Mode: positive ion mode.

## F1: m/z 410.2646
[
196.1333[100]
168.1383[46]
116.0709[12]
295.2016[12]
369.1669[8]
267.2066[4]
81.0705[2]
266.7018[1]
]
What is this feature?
Likely formula C21H35N3O5 ([M+H]+, ion C21H36N3O5+). Class: Carboxylic acids and derivatives. Eluted at 4.4 min.
Annotated peaks: m/z 116.0709 C5H10NO2+; m/z 168.1383 C10H18NO+; m/z 196.1333 C11H18NO2+; m/z 295.2016 C16H27N2O3+

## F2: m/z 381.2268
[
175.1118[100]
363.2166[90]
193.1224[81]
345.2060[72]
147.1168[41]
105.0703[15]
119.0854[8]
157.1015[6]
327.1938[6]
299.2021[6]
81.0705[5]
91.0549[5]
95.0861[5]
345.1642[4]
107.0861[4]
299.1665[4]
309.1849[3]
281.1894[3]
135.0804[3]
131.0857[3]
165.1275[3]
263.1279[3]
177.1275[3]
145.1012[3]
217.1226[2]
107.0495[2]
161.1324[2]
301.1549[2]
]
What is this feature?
The ion is C21H33O6+. Eluted at 4.1 min.
Annotated peaks: m/z 81.0705 C6H9+; m/z 91.0549 C7H7+; m/z 95.0861 C7H11+; m/z 105.0703 C8H9+; m/z 119.0854 C9H11+; m/z 147.1168 C11H15+; m/z 157.1015 C12H13+; m/z 175.1118 C12H15O+; m/z 193.1224 C12H17O2+; m/z 345.2060 C21H29O4+ (2 H2O lost); m/z 363.2166 C21H31O5+ (H2O lost)

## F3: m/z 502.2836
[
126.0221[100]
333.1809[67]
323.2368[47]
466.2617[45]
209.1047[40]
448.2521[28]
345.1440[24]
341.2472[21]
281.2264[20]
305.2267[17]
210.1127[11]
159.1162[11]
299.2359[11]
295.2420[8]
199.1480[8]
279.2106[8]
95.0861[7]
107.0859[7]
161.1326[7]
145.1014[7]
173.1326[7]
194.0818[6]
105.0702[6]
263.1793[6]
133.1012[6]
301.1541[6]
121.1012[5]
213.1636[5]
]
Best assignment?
Likely formula C25H43NO7S ([M+H]+, ion C25H44NO7S+). Class: Steroids and steroid derivatives. Eluted at 4.2 min.
Annotated peaks: m/z 95.0861 C7H11+; m/z 105.0702 C8H9+; m/z 107.0859 C8H11+; m/z 126.0221 C2H8NO3S+; m/z 133.1012 C10H13+; m/z 145.1014 C11H13+; m/z 159.1162 C12H15+; m/z 161.1326 C12H17+; m/z 173.1326 C13H17+; m/z 194.0818 C10H12NO3+; m/z 199.1480 C15H19+; m/z 209.1047 C11H15NO3+•; m/z 210.1127 C11H16NO3+; m/z 213.1636 C16H21+; m/z 263.1793 C20H23+; m/z 295.2420 C22H31+; m/z 305.2267 C23H29+; m/z 323.2368 C23H31O+; m/z 341.2472 C23H33O2+; m/z 448.2521 C25H38NO4S+ (3 H2O lost); m/z 466.2617 C25H40NO5S+ (2 H2O lost)
Candidates for C25H43NO7S [M+H]+, with the chance of each: CC(CC(=O)NCCS(=O)(=O)O)C1CCC2C3C(O)C(O)C4CC(O)CCC4(C)C3CCC12C (in silico), p=0.17; CC12CCC(O)CC1CC(O)C1C2CC(O)C2(C)C(CCCC(=O)NCCS(=O)(=O)O)CCC12, p=0.04; not listed, p=0.79

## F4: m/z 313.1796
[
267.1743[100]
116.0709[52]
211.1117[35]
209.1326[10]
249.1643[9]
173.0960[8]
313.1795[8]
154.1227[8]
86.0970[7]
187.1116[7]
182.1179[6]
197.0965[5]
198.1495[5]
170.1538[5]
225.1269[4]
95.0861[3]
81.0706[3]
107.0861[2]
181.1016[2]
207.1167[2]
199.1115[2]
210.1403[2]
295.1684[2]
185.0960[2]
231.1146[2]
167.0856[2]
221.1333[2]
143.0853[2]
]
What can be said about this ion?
The ion is C20H25O3+. Eluted at 4.2 min.
Annotated peaks: m/z 173.0960 C12H13O+; m/z 187.1116 C13H15O+; m/z 197.0965 C14H13O+; m/z 209.1326 C16H17+; m/z 211.1117 C15H15O+; m/z 249.1643 C19H21+ (CH2O2 + H2O lost); m/z 267.1743 C19H23O+ (CH2O2 lost); m/z 313.1795 C20H25O3+ (precursor)
Candidates, with the chance of each: C=C(CO)c1ccc2c(c1)C(O)CC1C(C)(C(=O)O)CCCC21C as [M+H-H2O]+, p=0.13; 15-Hydroxy-7-oxodehydroabietic acid, CC(C)(O)c1ccc2c(c1)C(=O)CC1C(C)(C(=O)O)CCCC21C as [M+H-H2O]+, p=0.08; C=C(C)c1ccc2c(c1)C(=O)CC1C(C)(C(=O)O)CCCC21C as [M+H]+ (in silico), p=0.06; not listed, p=0.73

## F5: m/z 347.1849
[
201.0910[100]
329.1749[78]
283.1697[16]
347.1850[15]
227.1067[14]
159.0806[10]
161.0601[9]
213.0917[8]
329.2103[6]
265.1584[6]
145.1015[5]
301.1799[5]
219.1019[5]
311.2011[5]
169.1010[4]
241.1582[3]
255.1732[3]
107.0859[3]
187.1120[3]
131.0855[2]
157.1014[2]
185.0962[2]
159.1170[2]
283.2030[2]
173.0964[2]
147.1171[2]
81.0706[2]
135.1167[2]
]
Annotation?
The ion is C20H27O5+. Class: Prenol lipids. Eluted at 4.3 min.
Annotated peaks: m/z 145.1015 C11H13+; m/z 159.0806 C11H11O+; m/z 161.0601 C10H9O2+; m/z 201.0910 C13H13O2+; m/z 213.0917 C14H13O2+; m/z 219.1019 C13H15O3+; m/z 227.1067 C15H15O2+; m/z 265.1584 C19H21O+ (CH6O4 lost); m/z 283.1697 C19H23O2+ (CH2O2 + H2O lost); m/z 301.1799 C19H25O3+ (CH2O2 lost); m/z 329.1749 C20H25O4+ (H2O lost); m/z 347.1850 C20H27O5+ (precursor)

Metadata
Organism or sample type: Mus musculus
Mass spectrometer: Q Exactive
Study design: Mice were fed normal, iron-deficient or iron-supplemented (0.6% Fe) diets for about two months, then all were returned to normal diet. Fecal pellets were collected over time to see how iron availability changes the fecal metabolome.
Material: feces
Extract: methanol-water (4:1)
Treatment: normal diet (control)
Method: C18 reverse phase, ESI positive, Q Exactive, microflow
Diet phase: returned to normal diet
Health: healthy
Time: day 33
Dataset: 09182020 Mouse diet study microflow
Keywords: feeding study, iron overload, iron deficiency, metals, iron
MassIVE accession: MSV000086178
